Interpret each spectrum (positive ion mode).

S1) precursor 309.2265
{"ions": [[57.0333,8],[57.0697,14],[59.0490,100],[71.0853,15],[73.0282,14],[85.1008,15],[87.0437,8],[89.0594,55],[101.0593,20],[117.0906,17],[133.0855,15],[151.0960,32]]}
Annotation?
Ion C15H33O6+, likely [M+H]+ of C15H32O6; structure open. Class: Organooxygen compounds. Elutes at 25.7 min.
Peak formulas, by exact mass: m/z 57.0333 C3H5O+; m/z 57.0697 C4H9+; m/z 59.0490 C3H7O+; m/z 71.0853 C5H11+; m/z 73.0282 C3H5O2+; m/z 85.1008 C6H13+; m/z 87.0437 C4H7O2+; m/z 89.0594 C4H9O2+; m/z 101.0593 C5H9O2+; m/z 117.0906 C6H13O2+; m/z 151.0960 C6H15O4+

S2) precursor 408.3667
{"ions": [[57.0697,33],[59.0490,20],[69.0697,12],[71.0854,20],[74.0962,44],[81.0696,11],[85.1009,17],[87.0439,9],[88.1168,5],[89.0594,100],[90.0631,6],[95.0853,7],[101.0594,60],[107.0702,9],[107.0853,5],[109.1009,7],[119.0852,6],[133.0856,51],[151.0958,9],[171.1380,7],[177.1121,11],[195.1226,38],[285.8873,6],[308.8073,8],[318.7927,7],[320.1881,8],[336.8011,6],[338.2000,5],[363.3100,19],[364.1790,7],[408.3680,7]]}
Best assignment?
Composition C22H50NO5+; not identified further. Elutes at 25.7 min.
Peak formulas, by exact mass: m/z 57.0697 C4H9+; m/z 59.0490 C3H7O+; m/z 69.0697 C5H9+; m/z 71.0854 C5H11+; m/z 81.0696 C6H9+; m/z 85.1009 C6H13+; m/z 87.0439 C4H7O2+; m/z 95.0853 C7H11+; m/z 101.0594 C5H9O2+; m/z 107.0702 C4H11O3+; m/z 107.0853 C8H11+; m/z 109.1009 C8H13+; m/z 119.0852 C9H11+; m/z 151.0958 C6H15O4+; m/z 171.1380 C10H19O2+; m/z 195.1226 C8H19O5+; m/z 363.3100 C20H43O5+ (C2H7N lost); m/z 408.3680 C22H50NO5+ (precursor)

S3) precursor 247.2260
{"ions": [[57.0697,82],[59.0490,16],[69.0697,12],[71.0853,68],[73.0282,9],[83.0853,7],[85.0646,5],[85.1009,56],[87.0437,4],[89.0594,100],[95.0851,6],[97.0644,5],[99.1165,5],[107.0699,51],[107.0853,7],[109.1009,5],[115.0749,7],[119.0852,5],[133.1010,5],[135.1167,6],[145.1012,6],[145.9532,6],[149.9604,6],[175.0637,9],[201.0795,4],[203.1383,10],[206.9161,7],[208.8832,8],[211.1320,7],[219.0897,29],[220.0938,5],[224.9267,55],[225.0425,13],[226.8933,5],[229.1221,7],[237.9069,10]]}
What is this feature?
Ion C14H31O3+, likely [M+H]+ of C14H30O3; structure open. Elutes at 25.7 min.
Ranked candidates for C14H30O3 [M+H]+: 2-(2-decoxyethoxy)ethanol, CCCCCCCCCCOCCOCCO 0.13; something else 0.87
Peak formulas, by exact mass: m/z 57.0697 C4H9+; m/z 59.0490 C3H7O+; m/z 69.0697 C5H9+; m/z 71.0853 C5H11+; m/z 73.0282 C3H5O2+; m/z 83.0853 C6H11+; m/z 85.0646 C5H9O+; m/z 85.1009 C6H13+; m/z 87.0437 C4H7O2+; m/z 95.0851 C7H11+; m/z 97.0644 C6H9O+; m/z 99.1165 C7H15+; m/z 107.0699 C4H11O3+; m/z 107.0853 C8H11+; m/z 109.1009 C8H13+; m/z 115.0749 C6H11O2+; m/z 135.1167 C10H15+

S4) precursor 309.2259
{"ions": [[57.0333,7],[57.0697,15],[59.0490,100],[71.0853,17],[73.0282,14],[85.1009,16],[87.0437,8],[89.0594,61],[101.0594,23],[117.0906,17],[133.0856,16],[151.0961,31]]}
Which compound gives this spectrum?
Ion C15H33O6+, likely [M+H]+ of C15H32O6; structure open. Elutes at 25.7 min.
Peak formulas, by exact mass: m/z 57.0333 C3H5O+; m/z 57.0697 C4H9+; m/z 59.0490 C3H7O+; m/z 71.0853 C5H11+; m/z 73.0282 C3H5O2+; m/z 85.1009 C6H13+; m/z 87.0437 C4H7O2+; m/z 89.0594 C4H9O2+; m/z 101.0594 C5H9O2+; m/z 117.0906 C6H13O2+; m/z 151.0961 C6H15O4+

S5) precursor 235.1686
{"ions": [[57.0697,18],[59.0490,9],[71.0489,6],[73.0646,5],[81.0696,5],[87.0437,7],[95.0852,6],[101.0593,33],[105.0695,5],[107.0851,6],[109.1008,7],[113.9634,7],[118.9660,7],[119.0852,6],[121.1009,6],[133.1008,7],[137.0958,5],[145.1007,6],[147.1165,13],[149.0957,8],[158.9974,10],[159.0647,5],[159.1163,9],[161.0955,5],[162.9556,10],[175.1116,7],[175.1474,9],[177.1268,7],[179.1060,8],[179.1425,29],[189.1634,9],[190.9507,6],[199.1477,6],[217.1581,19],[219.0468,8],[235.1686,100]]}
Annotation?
Composition C15H23O2+; not identified further. Elutes at 25.8 min.
Peak formulas, by exact mass: m/z 57.0697 C4H9+; m/z 59.0490 C3H7O+; m/z 71.0489 C4H7O+; m/z 73.0646 C4H9O+; m/z 81.0696 C6H9+; m/z 87.0437 C4H7O2+; m/z 95.0852 C7H11+; m/z 101.0593 C5H9O2+; m/z 105.0695 C8H9+; m/z 107.0851 C8H11+; m/z 109.1008 C8H13+; m/z 119.0852 C9H11+; m/z 121.1009 C9H13+; m/z 137.0958 C9H13O+ (C6H10O lost); m/z 145.1007 C11H13+ (C4H10O2 lost); m/z 147.1165 C11H15+ (C4H8O2 lost); m/z 149.0957 C10H13O+ (C5H10O lost); m/z 159.1163 C12H15+ (C3H8O2 lost); m/z 161.0955 C11H13O+ (C4H10O lost); m/z 175.1116 C12H15O+ (C3H8O lost); m/z 175.1474 C13H19+ (C2H4O2 lost); m/z 177.1268 C12H17O+ (C3H6O lost); m/z 179.1060 C11H15O2+ (C4H8 lost); m/z 179.1425 C12H19O+ (C3H4O lost); m/z 189.1634 C14H21+ (CH2O2 lost); m/z 199.1477 C15H19+ (2 H2O lost); m/z 217.1581 C15H21O+ (H2O lost); m/z 235.1686 C15H23O2+ (precursor)

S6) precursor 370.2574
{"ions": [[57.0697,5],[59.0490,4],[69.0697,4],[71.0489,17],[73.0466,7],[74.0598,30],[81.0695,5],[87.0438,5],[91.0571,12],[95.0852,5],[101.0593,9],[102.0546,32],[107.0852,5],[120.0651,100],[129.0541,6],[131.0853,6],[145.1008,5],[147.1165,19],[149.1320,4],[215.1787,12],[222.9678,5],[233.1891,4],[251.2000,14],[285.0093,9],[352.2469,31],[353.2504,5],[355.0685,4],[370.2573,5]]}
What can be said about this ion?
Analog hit: FA 16:1 amide of homoserine | [M+H]+ | delta +13.9793 | +O -H2. Formula C20H35NO5, [M+H]+. The link is tentative. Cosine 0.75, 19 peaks. Elutes at 25.8 min.
Peak formulas, by exact mass: m/z 57.0697 C4H9+; m/z 69.0697 C5H9+; m/z 71.0489 C4H7O+; m/z 74.0598 C3H8NO+; m/z 81.0695 C6H9+; m/z 95.0852 C7H11+; m/z 102.0546 C4H8NO2+; m/z 107.0852 C8H11+; m/z 120.0651 C4H10NO3+; m/z 149.1320 C11H17+; m/z 233.1891 C16H25O+; m/z 251.2000 C16H27O2+; m/z 352.2469 C20H34NO4+ (H2O lost); m/z 370.2573 C20H36NO5+ (precursor)

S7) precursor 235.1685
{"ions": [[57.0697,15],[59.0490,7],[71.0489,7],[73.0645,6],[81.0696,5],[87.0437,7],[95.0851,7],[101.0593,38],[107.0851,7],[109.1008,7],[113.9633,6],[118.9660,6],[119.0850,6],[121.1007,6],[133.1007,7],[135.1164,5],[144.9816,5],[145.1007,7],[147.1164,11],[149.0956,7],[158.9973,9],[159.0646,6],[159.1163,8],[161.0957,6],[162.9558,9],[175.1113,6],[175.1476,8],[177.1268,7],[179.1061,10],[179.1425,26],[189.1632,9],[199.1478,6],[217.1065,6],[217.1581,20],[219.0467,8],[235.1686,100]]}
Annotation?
Composition C15H23O2+; not identified further. Elutes at 25.8 min.
Peak formulas, by exact mass: m/z 57.0697 C4H9+; m/z 59.0490 C3H7O+; m/z 71.0489 C4H7O+; m/z 73.0645 C4H9O+; m/z 81.0696 C6H9+; m/z 87.0437 C4H7O2+; m/z 95.0851 C7H11+; m/z 101.0593 C5H9O2+; m/z 107.0851 C8H11+; m/z 109.1008 C8H13+; m/z 119.0850 C9H11+; m/z 121.1007 C9H13+; m/z 135.1164 C10H15+; m/z 145.1007 C11H13+ (C4H10O2 lost); m/z 147.1164 C11H15+ (C4H8O2 lost); m/z 149.0956 C10H13O+ (C5H10O lost); m/z 159.1163 C12H15+ (C3H8O2 lost); m/z 161.0957 C11H13O+ (C4H10O lost); m/z 175.1113 C12H15O+ (C3H8O lost); m/z 175.1476 C13H19+ (C2H4O2 lost); m/z 177.1268 C12H17O+ (C3H6O lost); m/z 179.1061 C11H15O2+ (C4H8 lost); m/z 179.1425 C12H19O+ (C3H4O lost); m/z 189.1632 C14H21+ (CH2O2 lost); m/z 199.1478 C15H19+ (2 H2O lost); m/z 217.1581 C15H21O+ (H2O lost); m/z 235.1686 C15H23O2+ (precursor)

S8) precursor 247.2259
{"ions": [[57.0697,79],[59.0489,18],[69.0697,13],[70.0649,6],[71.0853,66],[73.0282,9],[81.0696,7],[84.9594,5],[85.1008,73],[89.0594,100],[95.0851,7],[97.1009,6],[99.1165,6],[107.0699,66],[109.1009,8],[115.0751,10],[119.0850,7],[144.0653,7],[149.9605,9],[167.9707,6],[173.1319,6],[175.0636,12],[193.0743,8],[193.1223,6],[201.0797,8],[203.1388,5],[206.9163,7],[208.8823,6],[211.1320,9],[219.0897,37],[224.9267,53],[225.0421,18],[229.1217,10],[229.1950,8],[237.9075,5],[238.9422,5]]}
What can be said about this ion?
Ion C14H31O3+, likely [M+H]+ of C14H30O3; structure open. Elutes at 25.8 min.
Ranked candidates for C14H30O3 [M+H]+: 2-(2-decoxyethoxy)ethanol, CCCCCCCCCCOCCOCCO 0.13; something else 0.87
Peak formulas, by exact mass: m/z 57.0697 C4H9+; m/z 59.0489 C3H7O+; m/z 69.0697 C5H9+; m/z 71.0853 C5H11+; m/z 73.0282 C3H5O2+; m/z 81.0696 C6H9+; m/z 85.1008 C6H13+; m/z 95.0851 C7H11+; m/z 97.1009 C7H13+; m/z 99.1165 C7H15+; m/z 107.0699 C4H11O3+; m/z 109.1009 C8H13+; m/z 115.0751 C6H11O2+

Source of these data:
Organism: Archangium primigenium
Instrument: Orbitrap Fusion
Run details: method: Orbitrap Fusion
Title: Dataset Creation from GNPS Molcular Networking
